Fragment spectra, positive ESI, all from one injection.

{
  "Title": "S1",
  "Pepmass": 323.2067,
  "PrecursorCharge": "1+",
  "peaks": [[59.0496,100,"C3H7O+"],[60.0530,3],[103.0753,15,"C5H11O2+"],[117.0910,4,"C6H13O2+"],[131.0702,74,"C6H11O3+"],[132.0734,5],[147.0439,10,"C9H7O2+"]]
}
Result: Likely formula C15H30O7 ([M+H]+, ion C15H31O7+). Class: Organooxygen compounds. Confidence 0.99. RT = 2.9 min.
Ranked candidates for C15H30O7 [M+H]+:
CC(O)COC(C)COC(C)COC(C)COC(C)C(=O)O (in silico) 16%
CC(O)COC(C)COC(C)COC(C)COCCC(=O)O 3%
none of these 81%

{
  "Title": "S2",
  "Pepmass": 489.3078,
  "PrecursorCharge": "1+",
  "peaks": [[69.0701,3],[70.0654,13,"C4H8N+"],[86.0965,100,"C5H12N+"],[87.0998,5],[89.0597,4],[116.0706,40,"C5H10NO2+"],[120.0807,45,"C8H10N+"],[121.0842,4],[177.0546,4,"C10H9O3+"],[229.1546,30,"C11H21N2O3+"],[230.1582,3],[233.1648,71,"C14H21N2O+"],[234.1681,10],[261.1594,66,"C15H21N2O2+"],[262.1628,12],[374.2441,7,"C21H32N3O3+"]]
}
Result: Likely formula C26H40N4O5 ([M+H]+, ion C26H41N4O5+). Class: Polypeptides. Confidence 0.98. RT = 3.0 min.
Ranked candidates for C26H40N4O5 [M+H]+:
CCC(C)C(N)C(=O)NC(Cc1ccccc1)C(=O)NC(C(=O)N1CCCC1C(=O)O)C(C)CC (in silico) 9%
CCC(C)C(N)C(=O)NC(Cc1ccccc1)C(=O)NC(CC(C)C)C(=O)N1CCCC1C(=O)O (in silico) 3%
CCC(C)C(NC(=O)C(Cc1ccccc1)NC(=O)C(N)CC(C)C)C(=O)N1CCCC1C(=O)O (in silico) 3%
none of these 85%

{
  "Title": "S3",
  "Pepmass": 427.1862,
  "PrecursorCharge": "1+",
  "peaks": [[72.0810,6,"C4H10N+"],[86.0965,6,"C5H12N+"],[89.1074,6,"C4H13N2+"],[145.0283,20,"C9H5O2+"],[163.0390,20,"C9H7O3+"],[177.0546,100,"C10H9O3+"],[178.0580,12],[234.1130,3],[248.1280,5,"C14H18NO3+"],[251.1388,16,"C13H19N2O3+"],[265.1543,38,"C14H21N2O3+"],[266.1575,6]]
}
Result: Likely formula C23H26N2O6 ([M+H]+, ion C23H27N2O6+). Class: Phenols. Confidence 1.00. RT = 2.9 min.
Ranked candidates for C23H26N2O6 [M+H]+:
COc1cc(C=CC(=O)NCCCCNC(=O)C=Cc2ccc(O)c(O)c2)ccc1O (in silico) 20%
none of these 80%

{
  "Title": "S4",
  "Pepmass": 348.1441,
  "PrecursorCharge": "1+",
  "peaks": [[221.0961,4,"C16H13O+"],[225.0911,4],[249.0908,10,"C17H13O2+"],[253.0855,3],[267.1011,29,"C17H15O3+"],[268.1045,5],[277.0852,4],[295.0957,100,"C18H15O4+"],[296.0990,22],[313.1062,10,"C18H17O5+"]]
}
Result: Likely formula C18H18O6 ([M+NH4]+, ion C18H22NO6+). Confidence 0.96. RT = 2.9 min.
Ranked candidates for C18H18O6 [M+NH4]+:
O=C(O)CCc1ccc(O)c(-c2cc(CCC(=O)O)ccc2O)c1 9%
2,2-bis(3-hydroxyphenyl)hexanedioic acid, O=C(O)CCCC(C(=O)O)(c1cccc(O)c1)c1cccc(O)c1 4%
O=C(O)CCc1cccc(O)c1-c1c(O)cccc1CCC(=O)O (in silico) 3%
none of these 84%

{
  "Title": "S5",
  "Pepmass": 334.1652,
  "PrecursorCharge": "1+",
  "peaks": [[70.0655,6],[86.0965,6],[107.0491,26,"C7H7O+"],[133.0647,51,"C9H9O+"],[134.0679,5],[145.0648,8,"C10H9O+"],[161.0594,6,"C10H9O2+"],[179.0706,3],[187.0752,22,"C12H11O2+"],[188.0784,3],[205.0860,13,"C12H13O3+"],[239.1075,5,"C16H15O2+"],[263.1064,16,"C18H15O2+"],[281.1168,100,"C18H17O3+"],[282.1201,24]]
}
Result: Likely formula C18H20O5 ([M+NH4]+, ion C18H24NO5+). Confidence 0.96. RT = 2.7 min

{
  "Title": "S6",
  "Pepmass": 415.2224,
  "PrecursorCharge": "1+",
  "peaks": [[70.0654,11,"C4H8N+"],[72.0811,87,"C4H10N+"],[73.0844,4],[86.0965,33,"C5H12N+"],[89.1075,4],[107.0491,27,"C7H7O+"],[116.0708,4],[137.0597,42,"C8H9O2+"],[143.1176,5,"C7H15N2O+"],[149.0598,9,"C9H9O2+"],[179.0702,14,"C10H11O3+"],[219.1489,5,"C13H19N2O+"],[220.1333,100,"C13H18NO2+"],[221.1365,13],[237.1598,72,"C13H21N2O2+"],[238.1633,10],[249.1601,4,"C14H21N2O2+"],[250.1436,80,"C14H20NO3+"],[251.1470,12],[267.1700,61,"C14H23N2O3+"],[268.1726,10],[415.2223,38,"C23H31N2O5+ (precursor)"]]
}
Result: Likely formula C23H30N2O5 ([M+H]+, ion C23H31N2O5+). Class: Phenols. Confidence 1.00. RT = 2.8 min.
Ranked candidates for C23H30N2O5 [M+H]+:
COc1cc(CCC(=O)NCCCCNC(=O)CCc2ccc(O)cc2)ccc1O (in silico) 21%
none of these 79%

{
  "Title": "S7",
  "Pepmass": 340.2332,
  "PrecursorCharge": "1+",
  "peaks": [[59.0497,93,"C3H7O+"],[86.0965,3],[103.0754,16,"C5H11O2+"],[117.0911,11,"C6H13O2+"],[131.0703,100,"C6H11O3+"],[132.0736,6],[145.0284,4],[164.0703,4],[177.0547,25],[178.0582,4],[189.1115,3],[323.2062,7,"C15H31O7+"]]
}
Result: Likely formula C15H30O7 ([M+NH4]+, ion C15H34NO7+). Class: Organooxygen compounds. Confidence 0.98. RT = 2.9 min.
Ranked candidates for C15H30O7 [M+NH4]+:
CC(O)COC(C)COC(C)COC(C)COC(C)C(=O)O (in silico) 17%
none of these 83%

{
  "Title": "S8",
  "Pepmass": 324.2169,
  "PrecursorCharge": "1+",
  "peaks": [[81.0701,9,"C6H9+"],[86.0965,100,"C5H12N+"],[91.0542,27,"C7H7+"],[93.0699,14,"C7H9+"],[105.0699,31,"C8H9+"],[107.0855,7,"C8H11+"],[109.0648,7,"C7H9O+"],[119.0855,14,"C9H11+"],[131.0854,25,"C10H11+"],[132.1019,67,"C6H14NO2+"],[133.1010,86,"C10H13+"],[134.1044,9],[147.1168,40,"C11H15+"],[149.0962,14,"C10H13O+"],[151.0755,13,"C9H11O2+"],[151.1118,31,"C10H15O+"],[175.1117,27,"C12H15O+"],[193.1222,24,"C12H17O2+"],[260.2002,11,"C17H26NO+"],[278.2123,11,"C17H28NO2+"],[306.2056,8,"C18H28NO3+"],[324.2179,9,"C18H30NO4+ (precursor)"]]
}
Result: JA-L-Ile, CCC=CCC1C(=O)CCC1CC(=O)NC(C(=O)O)C(C)CC or a close isomer (C18H29NO4, [M+H]+). Class: Carboxylic acids and derivatives. Confidence 0.92. RT = 2.8 min.
Ranked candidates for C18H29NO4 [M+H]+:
JA-L-Ile, CCC=CCC1C(=O)CCC1CC(=O)NC(C(=O)O)C(C)CC 92%
CCC=CCC1C(=O)CCC1CC(=O)NC(CC(C)C)C(=O)O 3%
none of these 5%

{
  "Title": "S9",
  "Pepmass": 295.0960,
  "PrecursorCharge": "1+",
  "peaks": [[71.0859,4],[72.0810,3],[81.0700,9,"C6H9+"],[84.0810,4],[86.0964,11],[93.0697,4,"C7H9+"],[95.0853,3],[99.0804,4],[107.0492,3,"C7H7O+"],[107.0854,3],[121.1007,3],[151.1116,3],[177.0548,11,"C10H9O3+"],[194.1920,3],[221.0964,10,"C16H13O+"],[225.0923,3,"C15H13O2+"],[249.0910,19,"C17H13O2+"],[267.1014,48,"C17H15O3+"],[268.1042,5],[277.0868,11,"C18H13O3+"],[277.1391,4],[295.0956,100,"C18H15O4+ (precursor)"]]
}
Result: Precursor ion composition C18H15O4+; no structure assigned. Co-elutes with S4, which gives this ion as a fragment: possibly formed in the source. RT = 2.9 min

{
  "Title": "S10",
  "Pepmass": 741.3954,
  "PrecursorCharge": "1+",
  "peaks": [[70.0654,100,"C4H8N+"],[72.0811,9,"C4H10N+"],[86.0965,32,"C5H12N+"],[120.0807,13,"C8H10N+"],[125.0709,22,"C6H9N2O+"],[130.0648,11,"C9H8N+"],[136.0757,7,"C8H10NO+"],[157.0973,8,"C7H13N2O2+"],[157.1333,6,"C8H17N2O+"],[159.0917,13,"C10H11N2+"],[167.0814,8,"C8H11N2O2+"],[185.0920,10,"C8H13N2O3+"],[187.1075,33,"C8H15N2O3+"],[207.0645,18,"C11H11O4+"],[242.1141,8],[254.1128,10,"C11H16N3O4+"],[256.1456,21],[274.1403,15],[284.1386,33,"C16H18N3O2+"],[371.1717,31],[372.1751,4],[557.2732,14]]
}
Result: Likely formula C36H52N8O9 ([M+H]+, ion C36H53N8O9+). Class: Polypeptides. Confidence 0.98. RT = 2.7 min

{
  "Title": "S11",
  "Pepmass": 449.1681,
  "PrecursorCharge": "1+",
  "peaks": [[70.0654,4,"C4H8N+"],[72.0811,2,"C4H10N+"],[84.0808,1,"C5H10N+"],[86.0965,11,"C5H12N+"],[120.0808,5,"C8H10N+"],[143.1178,1,"C7H15N2O+"],[159.0920,1,"C10H11N2+"],[233.1655,1,"C14H21N2O+"],[449.1681,100,"C23H26N2NaO6+ (precursor)"]]
}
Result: Likely formula C23H26N2O6 ([M+Na]+, ion C23H26N2NaO6+). Another ion of the same compound would help confirm this. Confidence 0.93. RT = 2.9 min

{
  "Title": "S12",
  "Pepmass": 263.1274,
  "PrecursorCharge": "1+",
  "peaks": [[55.0183,17,"C3H3O+"],[79.0545,22,"C6H7+"],[81.0700,12,"C6H9+"],[83.0858,13,"C6H11+"],[91.0541,22,"C7H7+"],[93.0699,56,"C7H9+"],[107.0490,13,"C7H7O+"],[109.0647,15,"C7H9O+"],[111.0804,38,"C7H11O+"],[123.0440,16,"C7H7O2+"],[123.0805,9,"C8H11O+"],[125.0595,29,"C7H9O2+"],[127.0753,56,"C7H11O2+"],[135.0805,12,"C9H11O+"],[137.0597,23,"C8H9O2+"],[139.0753,100,"C8H11O2+"],[161.0599,13,"C10H9O2+"],[179.0707,11,"C10H11O3+"],[217.1222,41,"C14H17O2+"],[218.1257,9],[245.1167,22,"C15H17O3+"],[263.1268,30,"C15H19O4+ (precursor)"]]
}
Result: The ion is C15H19O4+. Confidence 1.00. RT = 2.9 min

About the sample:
Sample origin: Mus musculus
Instrument: Q Exactive
Study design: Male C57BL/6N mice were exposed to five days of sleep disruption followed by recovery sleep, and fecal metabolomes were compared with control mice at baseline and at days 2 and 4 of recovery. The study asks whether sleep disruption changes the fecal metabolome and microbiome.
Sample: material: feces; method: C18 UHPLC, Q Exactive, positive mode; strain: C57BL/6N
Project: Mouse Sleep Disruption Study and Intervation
